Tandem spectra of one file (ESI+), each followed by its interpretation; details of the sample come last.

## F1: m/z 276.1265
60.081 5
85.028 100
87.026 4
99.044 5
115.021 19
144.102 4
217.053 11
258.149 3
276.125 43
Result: Tentative composition C12H22NO4S+. tR 130 s.
Peak assignments: 276.125 C12H22NO4S+ precursor | 217.053 C9H13O4S+ (loss of C3H9N) | 115.021 C5H7OS+ | 99.044 C5H7O2+ | 87.026 C4H7S+ | 85.028 C4H5O2+ | 60.081 C3H10N+

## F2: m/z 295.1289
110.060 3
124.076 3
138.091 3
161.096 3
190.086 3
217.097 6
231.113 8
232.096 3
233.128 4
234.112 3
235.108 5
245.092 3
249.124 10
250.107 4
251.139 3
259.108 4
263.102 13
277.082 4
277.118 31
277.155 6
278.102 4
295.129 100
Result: The ion is C14H19N2O5+. tR 131 s.
Peak assignments: 295.129 C14H19N2O5+ precursor | 278.102 C14H16NO5+ (loss of NH3) | 277.118 C14H17N2O4+ (loss of H2O) | 263.102 C13H15N2O4+ (loss of CH4O) | 259.108 C14H15N2O3+ (loss of 2 H2O) | 251.139 C13H19N2O3+ (loss of CO2) | 250.107 C13H16NO4+ (loss of CH3NO) | 249.124 C13H17N2O3+ (loss of CH2O2) | 245.092 C13H13N2O3+ (loss of CH6O2) | 235.108 C12H15N2O3+ (loss of C2H4O2) | 234.112 C13H16NO3+ (loss of CH3NO2) | 233.128 C13H17N2O2+ (loss of CH2O3) | 232.096 C13H14NO3+ (loss of CH5NO2) | 231.113 C13H15N2O2+ (loss of CH2O2 + H2O) | 217.097 C12H13N2O2+ (loss of C2H6O3) | 190.086 C11H12NO2+ | 161.096 C11H13O+ | 138.091 C8H12NO+ | 124.076 C7H10NO+ | 110.060 C6H8NO+

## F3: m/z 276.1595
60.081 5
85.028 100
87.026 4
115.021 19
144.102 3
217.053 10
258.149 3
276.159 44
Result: Tentative composition C16H22NO3+. tR 132 s.
Peak assignments: 276.159 C16H22NO3+ precursor | 85.028 C4H5O2+ | 60.081 C3H10N+

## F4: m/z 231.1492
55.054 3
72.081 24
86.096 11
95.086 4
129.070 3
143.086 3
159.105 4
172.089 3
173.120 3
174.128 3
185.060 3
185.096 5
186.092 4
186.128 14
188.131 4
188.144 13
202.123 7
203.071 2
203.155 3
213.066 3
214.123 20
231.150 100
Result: The ion is C14H19N2O+. tR 134 s.
Peak assignments: 231.150 C14H19N2O+ precursor | 214.123 C14H16NO+ (loss of NH3) | 203.155 C13H19N2+ (loss of CO) | 202.123 C13H16NO+ (loss of CH3N) | 188.144 C13H18N+ (loss of HNCO) | 186.128 C13H16N+ (loss of CH3NO) | 186.092 C12H12NO+ (loss of C2H7N) | 185.096 C13H13O+ (loss of CH6N2) | 174.128 C12H16N+ (loss of C2H3NO) | 173.120 C12H15N+• | 172.089 C12H12O+• | 159.105 C11H13N+• | 143.086 C11H11+ (loss of C3H8N2O) | 129.070 C10H9+ | 95.086 C7H11+ | 86.096 C5H12N+ | 72.081 C4H10N+ | 55.054 C4H7+

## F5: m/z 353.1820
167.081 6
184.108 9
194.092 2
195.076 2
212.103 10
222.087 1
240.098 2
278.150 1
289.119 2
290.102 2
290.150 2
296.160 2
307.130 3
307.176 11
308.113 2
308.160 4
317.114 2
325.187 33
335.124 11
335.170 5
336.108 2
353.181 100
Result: The ion is C16H25N4O5+. tR 135 s.
Peak assignments: 353.181 C16H25N4O5+ precursor | 335.170 C16H23N4O4+ (loss of H2O) | 325.187 C15H25N4O4+ (loss of CO) | 308.160 C15H22N3O4+ (loss of CH3NO) | 307.176 C15H23N4O3+ (loss of CH2O2) | 296.160 C14H22N3O4+ (loss of C2H3NO) | 290.150 C15H20N3O3+ (loss of CH5NO2) | 289.119 C15H17N2O4+ (loss of CH8N2O) | 278.150 C14H20N3O3+ (loss of C2H5NO2) | 240.098 C10H14N3O4+ | 222.087 C10H12N3O3+ | 212.103 C9H14N3O3+ | 195.076 C9H11N2O3+ | 194.092 C9H12N3O2+ | 184.108 C8H14N3O2+ | 167.081 C8H11N2O2+

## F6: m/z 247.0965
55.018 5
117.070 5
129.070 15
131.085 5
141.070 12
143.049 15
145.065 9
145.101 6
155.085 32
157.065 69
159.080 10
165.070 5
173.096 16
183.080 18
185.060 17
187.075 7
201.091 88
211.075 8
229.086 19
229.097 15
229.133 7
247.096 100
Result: The ion is C14H15O4+. tR 135 s.
Peak assignments: 247.096 C14H15O4+ precursor | 229.086 C14H13O3+ (loss of H2O) | 211.075 C14H11O2+ (loss of 2 H2O) | 201.091 C13H13O2+ (loss of CH2O2) | 187.075 C12H11O2+ (loss of C2H4O2) | 185.060 C12H9O2+ (loss of C2H6O2) | 183.080 C13H11O+ (loss of CH2O2 + H2O) | 173.096 C12H13O+ (loss of C2H2O3) | 165.070 C13H9+ (loss of CH6O4) | 159.080 C11H11O+ (loss of C3H4O3) | 157.065 C11H9O+ (loss of C3H6O3) | 155.085 C12H11+ (loss of C2H4O4) | 145.101 C11H13+ | 145.065 C10H9O+ | 143.049 C10H7O+ | 141.070 C11H9+ | 131.085 C10H11+ | 129.070 C10H9+ | 117.070 C9H9+ | 55.018 C3H3O+

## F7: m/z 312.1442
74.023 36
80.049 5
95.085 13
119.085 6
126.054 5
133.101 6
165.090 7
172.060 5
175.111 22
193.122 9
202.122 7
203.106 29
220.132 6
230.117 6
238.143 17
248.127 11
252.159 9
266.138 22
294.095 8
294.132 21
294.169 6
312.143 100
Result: C15H22NO6+; most likely C15H21NO6 as [M+H]+. No structure assigned. tR 136 s.
Possible structures for C15H21NO6 [M+H]+ (probability): Domoic acid, CC(=CC=CC(C)C(=O)O)C1CNC(C(=O)O)C1CC(=O)O 0.28 | other 0.72
Peak assignments: 312.143 C15H22NO6+ precursor | 294.132 C15H20NO5+ (loss of H2O) | 266.138 C14H20NO4+ (loss of CH2O2) | 248.127 C14H18NO3+ (loss of CH2O2 + H2O) | 238.143 C13H20NO3+ (loss of C2H2O3) | 230.117 C14H16NO2+ (loss of CH6O4) | 220.132 C13H18NO2+ (loss of C2H4O4) | 203.106 C13H15O2+ | 202.122 C13H16NO+ | 193.122 C12H17O2+ | 175.111 C12H15O+ | 172.060 C7H10NO4+ | 165.090 C10H13O2+ | 133.101 C10H13+ | 126.054 C6H8NO2+ | 119.085 C9H11+ | 95.085 C7H11+ | 80.049 C5H6N+ | 74.023 C2H4NO2+

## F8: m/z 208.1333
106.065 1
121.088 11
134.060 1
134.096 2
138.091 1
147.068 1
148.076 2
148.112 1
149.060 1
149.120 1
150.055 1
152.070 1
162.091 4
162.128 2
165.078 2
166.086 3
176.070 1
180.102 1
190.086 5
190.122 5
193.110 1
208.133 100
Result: The ion is C12H18NO2+. tR 138 s.
Peak assignments: 208.133 C12H18NO2+ precursor | 193.110 C11H15NO2+• | 190.122 C12H16NO+ (loss of H2O) | 180.102 C10H14NO2+ (loss of C2H4) | 166.086 C9H12NO2+ (loss of C3H6) | 165.078 C9H11NO2+• | 162.128 C11H16N+ (loss of CH2O2) | 162.091 C10H12NO+ (loss of C2H6O) | 152.070 C8H10NO2+ (loss of C4H8) | 150.055 C8H8NO2+ (loss of C4H10) | 149.060 C9H9O2+ (loss of C3H9N) | 148.112 C10H14N+ (loss of C2H4O2) | 148.076 C9H10NO+ (loss of C3H8O) | 138.091 C8H12NO+ (loss of C4H6O) | 134.096 C9H12N+ (loss of C3H6O2) | 134.060 C8H8NO+ (loss of C4H10O) | 121.088 C8H11N+• | 106.065 C7H8N+

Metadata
Acquired on: Orbitrap Fusion Lumos
Study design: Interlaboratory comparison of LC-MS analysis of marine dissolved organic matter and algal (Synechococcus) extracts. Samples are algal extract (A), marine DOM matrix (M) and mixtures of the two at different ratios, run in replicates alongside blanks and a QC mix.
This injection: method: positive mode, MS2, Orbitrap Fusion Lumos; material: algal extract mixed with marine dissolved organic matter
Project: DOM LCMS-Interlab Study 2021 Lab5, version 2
